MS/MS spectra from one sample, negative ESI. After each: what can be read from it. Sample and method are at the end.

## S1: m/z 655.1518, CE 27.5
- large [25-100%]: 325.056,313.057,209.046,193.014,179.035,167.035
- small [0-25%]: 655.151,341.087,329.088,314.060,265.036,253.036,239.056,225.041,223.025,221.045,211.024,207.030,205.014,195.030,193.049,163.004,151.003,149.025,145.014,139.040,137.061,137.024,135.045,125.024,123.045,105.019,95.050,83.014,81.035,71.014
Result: Ion C28H31O18-, likely [M-H]- of C28H32O18; structure open.
Annotated peaks: 655.151 = C28H31O18- precursor; 329.088 = C14H17O9-; 325.056 = C14H13O9-; 313.057 = C13H13O9-; 239.056 = C11H11O6-; 225.041 = C10H9O6-; 223.025 = C10H7O6-; 221.045 = C11H9O5-; 209.046 = C10H9O5-; 207.030 = C10H7O5-; 195.030 = C9H7O5-; 193.014 = C9H5O5-; 179.035 = C9H7O4-; 167.035 = C8H7O4-; 149.025 = C8H5O3-; 145.014 = C5H5O5-; 137.061 = C8H9O2-; 137.024 = C7H5O3-; 125.024 = C6H5O3-; 123.045 = C7H7O2-; 95.050 = C6H7O-; 83.014 = C4H3O2-; 81.035 = C5H5O-; 71.014 = C3H3O2-

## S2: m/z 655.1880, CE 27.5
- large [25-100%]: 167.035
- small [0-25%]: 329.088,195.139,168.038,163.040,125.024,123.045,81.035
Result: Composition C29H35O17-; not identified further.
Annotated peaks: 329.088 = C14H17O9-; 167.035 = C8H7O4-; 125.024 = C6H5O3-; 123.045 = C7H7O2-

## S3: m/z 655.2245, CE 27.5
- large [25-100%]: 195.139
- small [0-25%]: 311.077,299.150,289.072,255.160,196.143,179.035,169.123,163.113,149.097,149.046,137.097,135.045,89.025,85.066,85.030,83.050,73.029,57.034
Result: Composition C30H39O16-; not identified further.
Annotated peaks: 311.077 = C14H15O8-; 299.150 = C15H23O6-; 255.160 = C14H23O4-; 195.139 = C12H19O2-; 169.123 = C10H17O2-; 149.046 = C5H9O5-; 135.045 = C8H7O2-; 85.030 = C4H5O2-; 57.034 = C3H5O-

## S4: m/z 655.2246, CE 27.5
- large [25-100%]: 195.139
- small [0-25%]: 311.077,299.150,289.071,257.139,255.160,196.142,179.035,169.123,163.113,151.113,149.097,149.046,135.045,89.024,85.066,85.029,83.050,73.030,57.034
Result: Composition C30H39O16-; not identified further.
Annotated peaks: 299.150 = C15H23O6-; 255.160 = C14H23O4-; 195.139 = C12H19O2-; 179.035 = C9H7O4-; 169.123 = C10H17O2-; 149.046 = C5H9O5-; 135.045 = C8H7O2-; 85.029 = C4H5O2-; 57.034 = C3H5O-

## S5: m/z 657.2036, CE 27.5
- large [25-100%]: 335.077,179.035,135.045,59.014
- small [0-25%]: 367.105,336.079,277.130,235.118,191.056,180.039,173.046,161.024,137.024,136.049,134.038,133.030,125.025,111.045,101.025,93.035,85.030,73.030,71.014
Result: Ion C29H37O17-, likely [M-H]- of C29H38O17; structure open.
Annotated peaks: 335.077 = C16H15O8-; 235.118 = C10H19O6-; 191.056 = C7H11O6-; 179.035 = C9H7O4-; 161.024 = C9H5O3-; 137.024 = C7H5O3-; 135.045 = C8H7O2-; 133.030 = C8H5O2-; 111.045 = C6H7O2-; 93.035 = C6H5O-; 59.014 = C2H3O2-

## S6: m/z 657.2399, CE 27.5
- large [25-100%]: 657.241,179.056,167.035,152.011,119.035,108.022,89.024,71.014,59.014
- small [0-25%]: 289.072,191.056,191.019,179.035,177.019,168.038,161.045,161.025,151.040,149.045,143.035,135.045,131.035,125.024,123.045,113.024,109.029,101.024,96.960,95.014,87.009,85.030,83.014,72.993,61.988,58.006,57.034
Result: Best ion formula, uncertain: C30H41O16-.
Annotated peaks: 657.241 = C30H41O16- precursor; 289.072 = C15H13O6-; 179.056 = C6H11O6-; 177.019 = C9H5O4-; 167.035 = C8H7O4-; 161.045 = C6H9O5-; 161.025 = C9H5O3-; 152.011 = C7H4O4-•; 143.035 = C6H7O4-; 135.045 = C8H7O2-; 125.024 = C6H5O3-; 123.045 = C7H7O2-; 119.035 = C4H7O4-; 113.024 = C5H5O3-; 108.022 = C6H4O2-•; 101.024 = C4H5O3-; 89.024 = C3H5O3-; 85.030 = C4H5O2-; 71.014 = C3H3O2-; 59.014 = C2H3O2-

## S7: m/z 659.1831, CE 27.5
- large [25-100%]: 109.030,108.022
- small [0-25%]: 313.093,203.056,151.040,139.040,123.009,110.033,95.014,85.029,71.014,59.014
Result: Best ion formula, uncertain: C28H35O18-.
Annotated peaks: 313.093 = C14H17O8-; 203.056 = C8H11O6-; 151.040 = C8H7O3-; 139.040 = C7H7O3-; 109.030 = C6H5O2-; 108.022 = C6H4O2-•; 95.014 = C5H3O2-; 85.029 = C4H5O2-; 71.014 = C3H3O2-; 59.014 = C2H3O2-

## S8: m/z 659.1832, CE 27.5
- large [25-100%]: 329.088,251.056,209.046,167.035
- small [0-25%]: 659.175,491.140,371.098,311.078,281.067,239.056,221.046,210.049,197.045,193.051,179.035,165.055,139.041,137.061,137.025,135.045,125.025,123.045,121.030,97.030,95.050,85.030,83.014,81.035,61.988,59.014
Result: Composition C28H35O18-; not identified further.
Annotated peaks: 371.098 = C16H19O10-; 329.088 = C14H17O9-; 311.078 = C14H15O8-; 281.067 = C13H13O7-; 251.056 = C12H11O6-; 239.056 = C11H11O6-; 221.046 = C11H9O5-; 209.046 = C10H9O5-; 179.035 = C9H7O4-; 167.035 = C8H7O4-; 137.061 = C8H9O2-; 125.025 = C6H5O3-; 123.045 = C7H7O2-; 95.050 = C6H7O-; 83.014 = C4H3O2-; 81.035 = C5H5O-

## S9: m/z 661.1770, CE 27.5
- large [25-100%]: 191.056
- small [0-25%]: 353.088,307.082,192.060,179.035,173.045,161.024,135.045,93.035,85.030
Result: Ion C31H33O16-, likely [M-H]- of C31H34O16; structure open.
Annotated peaks: 353.088 = C16H17O9-; 191.056 = C7H11O6-; 179.035 = C9H7O4-; 135.045 = C8H7O2-; 85.030 = C4H5O2-

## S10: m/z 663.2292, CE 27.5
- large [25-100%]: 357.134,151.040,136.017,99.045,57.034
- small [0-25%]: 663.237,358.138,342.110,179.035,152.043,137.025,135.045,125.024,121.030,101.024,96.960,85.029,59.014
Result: Ion C32H39O15-, likely [M-H]- of C32H40O15; structure open. Likely class: Lignan glycosides.
Annotated peaks: 663.237 = C32H39O15- precursor; 357.134 = C20H21O6-; 151.040 = C8H7O3-; 136.017 = C7H4O3-•; 135.045 = C8H7O2-; 125.024 = C6H5O3-; 101.024 = C4H5O3-; 99.045 = C5H7O2-; 85.029 = C4H5O2-; 57.034 = C3H5O-

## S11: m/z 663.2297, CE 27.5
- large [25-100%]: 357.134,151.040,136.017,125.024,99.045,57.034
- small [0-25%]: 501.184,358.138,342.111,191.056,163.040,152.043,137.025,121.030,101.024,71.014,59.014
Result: Ion C32H39O15-, likely [M-H]- of C32H40O15; structure open. Likely class: Lignan glycosides.
Annotated peaks: 357.134 = C20H21O6-; 342.111 = C19H18O6-•; 151.040 = C8H7O3-; 137.025 = C7H5O3-; 136.017 = C7H4O3-•; 125.024 = C6H5O3-; 101.024 = C4H5O3-; 99.045 = C5H7O2-; 59.014 = C2H3O2-; 57.034 = C3H5O-

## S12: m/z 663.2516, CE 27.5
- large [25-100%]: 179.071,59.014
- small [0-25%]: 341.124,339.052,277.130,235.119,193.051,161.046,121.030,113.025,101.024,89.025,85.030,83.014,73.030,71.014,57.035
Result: The ion is best explained as C29H43O17-.
Annotated peaks: 277.130 = C12H21O7-; 235.119 = C10H19O6-; 179.071 = C10H11O3-; 121.030 = C7H5O2-; 113.025 = C5H5O3-; 101.024 = C4H5O3-; 85.030 = C4H5O2-; 71.014 = C3H3O2-; 59.014 = C2H3O2-; 57.035 = C3H5O-

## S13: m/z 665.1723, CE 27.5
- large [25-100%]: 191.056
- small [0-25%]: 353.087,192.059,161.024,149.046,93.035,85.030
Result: Ion C30H33O17-, likely [M-H]- of C30H34O17; structure open.
Annotated peaks: 353.087 = C16H17O9-; 191.056 = C7H11O6-; 85.030 = C4H5O2-

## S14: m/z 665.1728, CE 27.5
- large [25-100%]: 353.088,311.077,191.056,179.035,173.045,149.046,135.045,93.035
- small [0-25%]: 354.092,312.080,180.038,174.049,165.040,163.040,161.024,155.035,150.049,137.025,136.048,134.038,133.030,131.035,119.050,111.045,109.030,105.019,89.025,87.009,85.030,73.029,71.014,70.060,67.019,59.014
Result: Composition C30H33O17-; not identified further.
Annotated peaks: 353.088 = C16H17O9-; 311.077 = C14H15O8-; 191.056 = C7H11O6-; 179.035 = C9H7O4-; 173.045 = C7H9O5-; 165.040 = C5H9O6-; 163.040 = C9H7O3-; 161.024 = C9H5O3-; 155.035 = C7H7O4-; 149.046 = C5H9O5-; 137.025 = C7H5O3-; 135.045 = C8H7O2-; 131.035 = C5H7O4-; 119.050 = C8H7O-; 111.045 = C6H7O2-; 93.035 = C6H5O-; 89.025 = C3H5O3-; 87.009 = C3H3O3-; 85.030 = C4H5O2-; 71.014 = C3H3O2-

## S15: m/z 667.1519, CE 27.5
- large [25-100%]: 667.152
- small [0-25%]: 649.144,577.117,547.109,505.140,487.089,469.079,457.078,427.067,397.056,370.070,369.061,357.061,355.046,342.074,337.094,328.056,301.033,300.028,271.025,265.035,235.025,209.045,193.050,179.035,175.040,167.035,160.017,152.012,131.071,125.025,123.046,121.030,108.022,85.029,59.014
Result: Ion C29H31O18-, likely [M-H]- of C29H32O18; structure open.
Annotated peaks: 667.152 = C29H31O18- precursor; 649.144 = C29H29O17- (loss of H2O); 547.109 = C25H23O14-; 487.089 = C23H19O12-; 469.079 = C23H17O11-; 457.078 = C22H17O11-; 397.056 = C20H13O9-; 370.070 = C19H14O8-•; 355.046 = C18H11O8-; 337.094 = C16H17O8-; 300.028 = C15H8O7-•; 265.035 = C12H9O7-; 235.025 = C11H7O6-; 193.050 = C10H9O4-; 179.035 = C9H7O4-; 175.040 = C10H7O3-; 167.035 = C8H7O4-; 152.012 = C7H4O4-•; 131.071 = C6H11O3-; 125.025 = C6H5O3-; 123.046 = C7H7O2-; 121.030 = C7H5O2-; 108.022 = C6H4O2-•; 85.029 = C4H5O2-; 59.014 = C2H3O2-

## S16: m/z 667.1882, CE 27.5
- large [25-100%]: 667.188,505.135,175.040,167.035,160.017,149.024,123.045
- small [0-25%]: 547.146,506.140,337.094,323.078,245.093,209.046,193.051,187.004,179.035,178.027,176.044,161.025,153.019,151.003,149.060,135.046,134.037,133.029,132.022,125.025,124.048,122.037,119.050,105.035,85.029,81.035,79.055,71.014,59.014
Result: Ion C30H35O17-, likely [M-H]- of C30H36O17; structure open.
Annotated peaks: 667.188 = C30H35O17- precursor; 547.146 = C26H27O13-; 505.135 = C24H25O12-; 337.094 = C16H17O8-; 323.078 = C15H15O8-; 209.046 = C10H9O5-; 193.051 = C10H9O4-; 179.035 = C9H7O4-; 175.040 = C10H7O3-; 167.035 = C8H7O4-; 161.025 = C9H5O3-; 153.019 = C7H5O4-; 149.060 = C9H9O2-; 149.024 = C8H5O3-; 135.046 = C8H7O2-; 134.037 = C8H6O2-•; 125.025 = C6H5O3-; 123.045 = C7H7O2-; 105.035 = C7H5O-; 85.029 = C4H5O2-; 81.035 = C5H5O-; 79.055 = C6H7-; 71.014 = C3H3O2-; 59.014 = C2H3O2-

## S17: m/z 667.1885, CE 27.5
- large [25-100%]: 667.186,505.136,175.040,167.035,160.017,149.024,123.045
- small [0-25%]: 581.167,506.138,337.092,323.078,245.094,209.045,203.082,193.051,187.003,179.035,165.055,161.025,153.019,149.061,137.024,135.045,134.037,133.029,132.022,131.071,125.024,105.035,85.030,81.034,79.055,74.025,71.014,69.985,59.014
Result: Ion C30H35O17-, likely [M-H]- of C30H36O17; structure open.
Annotated peaks: 667.186 = C30H35O17- precursor; 505.136 = C24H25O12-; 323.078 = C15H15O8-; 209.045 = C10H9O5-; 193.051 = C10H9O4-; 179.035 = C9H7O4-; 175.040 = C10H7O3-; 167.035 = C8H7O4-; 165.055 = C9H9O3-; 161.025 = C9H5O3-; 153.019 = C7H5O4-; 149.061 = C9H9O2-; 149.024 = C8H5O3-; 137.024 = C7H5O3-; 135.045 = C8H7O2-; 134.037 = C8H6O2-•; 133.029 = C8H5O2-; 131.071 = C6H11O3-; 125.024 = C6H5O3-; 123.045 = C7H7O2-; 105.035 = C7H5O-; 85.030 = C4H5O2-; 81.034 = C5H5O-; 79.055 = C6H7-; 71.014 = C3H3O2-; 59.014 = C2H3O2-

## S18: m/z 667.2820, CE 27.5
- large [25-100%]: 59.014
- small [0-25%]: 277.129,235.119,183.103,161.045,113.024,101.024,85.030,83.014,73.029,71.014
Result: Best ion formula, uncertain: C29H47O17-.
Annotated peaks: 277.129 = C12H21O7-; 235.119 = C10H19O6-; 161.045 = C6H9O5-; 113.024 = C5H5O3-; 101.024 = C4H5O3-; 85.030 = C4H5O2-; 73.029 = C3H5O2-; 71.014 = C3H3O2-; 59.014 = C2H3O2-

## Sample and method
Organism listed for the study: Zanthoxylum armatum
Instrument: Q Exactive
Project: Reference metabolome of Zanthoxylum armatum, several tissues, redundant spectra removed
